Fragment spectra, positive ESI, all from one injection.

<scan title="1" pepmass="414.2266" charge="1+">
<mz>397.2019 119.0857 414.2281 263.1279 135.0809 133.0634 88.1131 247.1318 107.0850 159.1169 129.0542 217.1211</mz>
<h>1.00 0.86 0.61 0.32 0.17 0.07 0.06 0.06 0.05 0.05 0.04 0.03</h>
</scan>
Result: The ion is C24H32NO5+. Retention time: 0.9 min.
Fragment ions: 107.0850 C8H11+; 119.0857 C9H11+; 129.0542 C6H9O3+; 135.0809 C9H11O+; 159.1169 C12H15+; 247.1318 C15H19O3+; 263.1279 C15H19O4+; 397.2019 C24H29O5+ (loss of NH3); 414.2281 C24H32NO5+ precursor

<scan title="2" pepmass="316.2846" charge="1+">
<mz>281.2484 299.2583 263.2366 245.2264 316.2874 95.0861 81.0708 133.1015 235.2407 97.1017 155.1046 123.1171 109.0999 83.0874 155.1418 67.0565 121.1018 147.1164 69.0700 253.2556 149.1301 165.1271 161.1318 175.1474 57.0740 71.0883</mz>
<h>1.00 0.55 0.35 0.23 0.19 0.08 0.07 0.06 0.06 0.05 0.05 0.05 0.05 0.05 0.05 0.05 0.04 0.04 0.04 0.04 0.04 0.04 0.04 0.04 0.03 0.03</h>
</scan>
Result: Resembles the [M+NH4]+ spectrum of Nephromopsic acid (CCCCCCCCCCCCCC1OC(=O)C(C)C1C(=O)O, m/z 344.2795); the precursor differs by -CO. (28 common, 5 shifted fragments) Likely C18H34O3, observed as [M+NH4]+. The link is tentative. Retention time: 1.1 min.
Fragment ions: 69.0700 C5H9+; 81.0708 C6H9+; 95.0861 C7H11+; 97.1017 C7H13+; 121.1018 C9H13+; 123.1171 C9H15+; 133.1015 C10H13+; 147.1164 C11H15+; 161.1318 C12H17+; 165.1271 C11H17O+; 235.2407 C17H31+ (loss of CH7NO3); 245.2264 C18H29+ (loss of H9NO3); 263.2366 C18H31O+ (loss of 2 H2O + NH3); 281.2484 C18H33O2+ (loss of H2O + NH3); 299.2583 C18H35O3+ (loss of NH3); 316.2874 C18H38NO3+ precursor

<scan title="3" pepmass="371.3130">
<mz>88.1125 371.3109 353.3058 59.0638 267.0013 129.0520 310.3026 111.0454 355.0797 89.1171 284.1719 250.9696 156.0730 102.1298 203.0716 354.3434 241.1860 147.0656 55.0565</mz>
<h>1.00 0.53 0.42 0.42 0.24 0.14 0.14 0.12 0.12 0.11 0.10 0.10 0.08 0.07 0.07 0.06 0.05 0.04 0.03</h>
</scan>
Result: No annotation. Retention time: 3.0 min.

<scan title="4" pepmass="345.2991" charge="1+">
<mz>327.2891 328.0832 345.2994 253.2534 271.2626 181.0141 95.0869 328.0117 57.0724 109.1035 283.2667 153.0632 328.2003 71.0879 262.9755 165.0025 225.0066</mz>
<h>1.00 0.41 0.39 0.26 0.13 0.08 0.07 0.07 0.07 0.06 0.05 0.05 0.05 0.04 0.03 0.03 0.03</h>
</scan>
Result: The ion is C20H41O4+. Another ion of the same compound would help confirm this. Retention time: 3.0 min.
Fragment ions: 253.2534 C17H33O+ (loss of C3H8O3); 271.2626 C17H35O2+ (loss of C3H6O2); 327.2891 C20H39O3+ (loss of H2O); 345.2994 C20H41O4+ precursor

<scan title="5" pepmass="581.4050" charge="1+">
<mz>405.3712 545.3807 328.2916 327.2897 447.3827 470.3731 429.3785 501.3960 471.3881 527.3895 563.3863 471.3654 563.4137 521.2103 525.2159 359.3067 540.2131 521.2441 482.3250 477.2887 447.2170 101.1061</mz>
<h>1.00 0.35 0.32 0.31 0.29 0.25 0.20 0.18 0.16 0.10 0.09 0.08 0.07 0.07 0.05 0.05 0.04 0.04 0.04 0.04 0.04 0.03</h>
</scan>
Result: The ion is C33H57O8+. Another ion of the same compound would help confirm this. Retention time: 3.8 min.
Fragment ions: 327.2897 C20H39O3+; 405.3712 C27H49O2+; 447.3827 C29H51O3+; 470.3731 C31H50O3+•; 471.3654 C27H51O6+; 501.3960 C32H53O4+ (loss of CH4O4); 545.3807 C33H53O6+ (loss of 2 H2O)

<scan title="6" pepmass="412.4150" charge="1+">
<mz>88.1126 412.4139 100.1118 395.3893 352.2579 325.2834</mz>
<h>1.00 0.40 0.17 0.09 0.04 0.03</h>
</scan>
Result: The ion is C26H54NO2+. Retention time: 4.0 min.
Fragment ions: 88.1126 C5H14N+; 100.1118 C6H14N+; 395.3893 C26H51O2+ (loss of NH3); 412.4139 C26H54NO2+ precursor

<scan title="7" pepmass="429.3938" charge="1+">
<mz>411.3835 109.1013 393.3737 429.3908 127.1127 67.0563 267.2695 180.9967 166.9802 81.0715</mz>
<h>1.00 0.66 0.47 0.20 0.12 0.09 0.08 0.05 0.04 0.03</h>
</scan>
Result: Likely formula C26H52O4 ([M+H]+, ion C26H53O4+). Likely class: Fatty Acyls. Retention time: 4.5 min.
Fragment ions: 109.1013 C8H13+; 127.1127 C8H15O+; 267.2695 C18H35O+; 393.3737 C26H49O2+ (loss of 2 H2O); 411.3835 C26H51O3+ (loss of H2O); 429.3908 C26H53O4+ precursor

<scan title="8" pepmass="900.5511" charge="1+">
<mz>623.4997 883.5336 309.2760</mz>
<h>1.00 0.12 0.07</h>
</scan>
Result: Likely formula C47H79O13P ([M+NH4]+, ion C47H83NO13P+). Likely class: Glycerophospholipids. Retention time: 5.1 min.
Fragment ions: 883.5336 C47H80O13P+ (loss of NH3)

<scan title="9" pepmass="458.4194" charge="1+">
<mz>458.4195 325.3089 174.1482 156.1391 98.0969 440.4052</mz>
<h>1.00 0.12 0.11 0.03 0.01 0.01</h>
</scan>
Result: The ion is C27H56NO4+. Likely class: Fatty Acyls. Retention time: 5.2 min.
Fragment ions: 98.0969 C6H12N+; 156.1391 C9H18NO+; 174.1482 C9H20NO2+; 325.3089 C21H41O2+; 458.4195 C27H56NO4+ precursor

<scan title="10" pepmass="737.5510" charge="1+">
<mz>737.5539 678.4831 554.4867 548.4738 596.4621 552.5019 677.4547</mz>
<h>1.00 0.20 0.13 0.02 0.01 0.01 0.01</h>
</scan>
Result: Likely formula C40H79N2O6P ([M+Na]+, ion C40H79N2NaO6P+). Retention time: 5.7 min.
Fragment ions: 678.4831 C37H70NNaO6P+ (loss of C3H9N); 737.5539 C40H79N2NaO6P+ precursor

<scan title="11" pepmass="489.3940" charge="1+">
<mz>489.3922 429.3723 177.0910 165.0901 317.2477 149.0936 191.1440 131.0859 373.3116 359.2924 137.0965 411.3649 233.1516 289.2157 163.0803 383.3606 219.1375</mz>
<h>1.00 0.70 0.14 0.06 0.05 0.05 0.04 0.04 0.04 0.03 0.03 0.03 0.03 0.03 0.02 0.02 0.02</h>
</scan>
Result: The ion is C31H53O4+. Retention time: 5.7 min.
Fragment ions: 131.0859 C10H11+; 137.0965 C9H13O+; 165.0901 C10H13O2+; 177.0910 C11H13O2+; 191.1440 C13H19O+; 317.2477 C21H33O2+; 359.2924 C24H39O2+; 373.3116 C25H41O2+; 411.3649 C29H47O+ (loss of C2H6O3); 429.3723 C29H49O2+ (loss of C2H4O2); 489.3922 C31H53O4+ precursor

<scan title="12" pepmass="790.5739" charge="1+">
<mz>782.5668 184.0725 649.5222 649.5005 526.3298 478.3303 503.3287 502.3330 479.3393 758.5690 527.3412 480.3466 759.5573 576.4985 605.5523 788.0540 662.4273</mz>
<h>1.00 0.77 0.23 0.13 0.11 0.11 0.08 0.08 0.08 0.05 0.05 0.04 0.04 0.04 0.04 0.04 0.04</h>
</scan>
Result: Lipid: PC O-38:7 (C46H80NO7P, [M+H]+). Retention time: 6.2 min.
Fragment ions: 184.0725 C5H15NO4P+; 478.3303 C24H49NO6P+; 502.3330 C26H49NO6P+; 503.3287 C30H48O4P+; 526.3298 C28H49NO6P+; 576.4985 C36H66NO4+; 605.5523 C39H73O4+; 649.5222 C43H69O4+

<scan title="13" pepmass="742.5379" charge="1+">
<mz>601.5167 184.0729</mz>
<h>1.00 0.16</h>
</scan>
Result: The ion is C41H77NO8P+. Likely class: Glycerophospholipids. Retention time: 6.5 min.
Fragment ions: 184.0729 C5H15NO4P+; 601.5167 C39H69O4+

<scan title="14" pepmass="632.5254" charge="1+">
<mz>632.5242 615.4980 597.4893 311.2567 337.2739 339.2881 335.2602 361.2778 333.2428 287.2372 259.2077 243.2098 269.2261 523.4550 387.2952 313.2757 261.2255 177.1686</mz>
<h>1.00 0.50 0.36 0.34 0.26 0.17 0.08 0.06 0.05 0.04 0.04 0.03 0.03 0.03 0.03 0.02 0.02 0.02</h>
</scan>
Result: [M+NH4]+ of DG 36:5, C39H66O5 (rule-based lipid annotation). Only the total of carbons and double bonds is known. Retention time: 7.0 min.
Fragment ions: 243.2098 C18H27+; 259.2077 C18H27O+; 269.2261 C20H29+; 287.2372 C20H31O+; 311.2567 C19H35O3+; 313.2757 C19H37O3+; 333.2428 C21H33O3+; 335.2602 C21H35O3+; 337.2739 C21H37O3+; 339.2881 C21H39O3+; 523.4550 C36H59O2+; 597.4893 C39H65O4+ (loss of H2O + NH3); 615.4980 C39H67O5+ (loss of NH3); 632.5242 C39H70NO5+ precursor

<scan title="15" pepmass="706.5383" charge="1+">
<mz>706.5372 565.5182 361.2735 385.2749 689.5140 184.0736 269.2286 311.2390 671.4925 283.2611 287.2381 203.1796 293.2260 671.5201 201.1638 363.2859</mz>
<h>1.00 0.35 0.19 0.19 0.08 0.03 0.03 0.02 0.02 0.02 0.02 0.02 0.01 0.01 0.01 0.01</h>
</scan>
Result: The ion is C38H77NO8P+. Likely class: Glycerophospholipids. Retention time: 7.0 min.
Fragment ions: 184.0736 C5H15NO4P+; 203.1796 C15H23+; 287.2381 C20H31O+; 311.2390 C22H31O+; 361.2735 C23H37O3+; 385.2749 C25H37O3+; 565.5182 C36H69O4+; 689.5140 C38H74O8P+ (loss of NH3); 706.5372 C38H77NO8P+ precursor

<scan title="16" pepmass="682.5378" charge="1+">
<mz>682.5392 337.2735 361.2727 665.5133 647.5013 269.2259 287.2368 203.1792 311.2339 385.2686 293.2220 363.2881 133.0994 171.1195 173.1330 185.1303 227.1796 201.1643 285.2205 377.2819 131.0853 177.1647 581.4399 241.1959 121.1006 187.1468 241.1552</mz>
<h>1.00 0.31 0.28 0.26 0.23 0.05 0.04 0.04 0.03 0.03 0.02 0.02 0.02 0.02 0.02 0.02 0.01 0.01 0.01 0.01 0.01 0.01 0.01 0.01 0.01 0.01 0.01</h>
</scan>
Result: Ion formula probably C43H72NO5+. Retention time: 7.1 min.
Fragment ions: 173.1330 C13H17+; 201.1643 C15H21+; 203.1792 C15H23+; 227.1796 C17H23+; 269.2259 C20H29+; 285.2205 C20H29O+; 287.2368 C20H31O+; 337.2735 C21H37O3+; 361.2727 C23H37O3+; 363.2881 C23H39O3+; 377.2819 C27H37O+; 647.5013 C43H67O4+ (loss of H2O + NH3); 665.5133 C43H69O5+ (loss of NH3); 682.5392 C43H72NO5+ precursor

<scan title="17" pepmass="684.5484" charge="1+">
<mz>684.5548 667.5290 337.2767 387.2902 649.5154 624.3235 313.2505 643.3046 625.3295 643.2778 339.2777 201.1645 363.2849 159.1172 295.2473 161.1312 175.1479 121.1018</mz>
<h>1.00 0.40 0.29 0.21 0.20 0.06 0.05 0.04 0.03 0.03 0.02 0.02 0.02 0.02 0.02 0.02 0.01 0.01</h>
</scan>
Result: The ion is C43H74NO5+. Likely class: Glycerolipids. Retention time: 7.3 min.
Fragment ions: 159.1172 C12H15+; 201.1645 C15H21+; 337.2767 C24H35N+•; 387.2902 C25H39O3+; 649.5154 C43H69O4+ (loss of H2O + NH3); 667.5290 C43H71O5+ (loss of NH3); 684.5548 C43H74NO5+ precursor

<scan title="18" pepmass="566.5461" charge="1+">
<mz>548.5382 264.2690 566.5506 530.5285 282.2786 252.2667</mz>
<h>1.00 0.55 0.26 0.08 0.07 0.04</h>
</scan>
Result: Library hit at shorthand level: Cer 18:1;O2/18:0 | C36H71NO3 | [M+H]+. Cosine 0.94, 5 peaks. Retention time: 7.4 min.
Fragment ions: 264.2690 C18H34N+; 282.2786 C18H36NO+; 530.5285 C36H68NO+ (loss of 2 H2O); 548.5382 C36H70NO2+ (loss of H2O); 566.5506 C36H72NO3+ precursor

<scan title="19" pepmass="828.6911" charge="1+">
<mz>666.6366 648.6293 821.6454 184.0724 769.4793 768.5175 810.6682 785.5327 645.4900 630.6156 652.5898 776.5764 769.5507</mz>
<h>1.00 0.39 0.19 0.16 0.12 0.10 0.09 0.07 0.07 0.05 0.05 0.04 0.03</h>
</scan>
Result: [M+H-H2O]+ of HexCer 42:0;O4, C48H95NO10. Retention time: 7.7 min.
Fragment ions: 184.0724 C9H12O4+•; 630.6156 C42H80NO2+; 645.4900 C36H69O9+; 648.6293 C42H82NO3+; 652.5898 C40H78NO5+; 666.6366 C42H84NO4+

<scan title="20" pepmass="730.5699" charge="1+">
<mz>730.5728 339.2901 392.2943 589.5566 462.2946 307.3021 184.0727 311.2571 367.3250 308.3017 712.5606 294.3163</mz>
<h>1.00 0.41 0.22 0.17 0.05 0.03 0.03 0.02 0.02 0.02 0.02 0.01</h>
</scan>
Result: The ion is C41H81NO7P+. Likely class: Glycerophospholipids. Retention time: 7.7 min.
Fragment ions: 184.0727 C5H15NO4P+; 311.2571 C19H35O3+; 339.2901 C21H39O3+; 589.5566 C39H73O3+; 730.5728 C41H81NO7P+ precursor

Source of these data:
Source: Rattus norvegicus
Run details: sex: Male; strain: low capacity runner (LCR); method: RP LC-QTOF; material: plasma; time: 4 week of age; treatment: untrained control
Study: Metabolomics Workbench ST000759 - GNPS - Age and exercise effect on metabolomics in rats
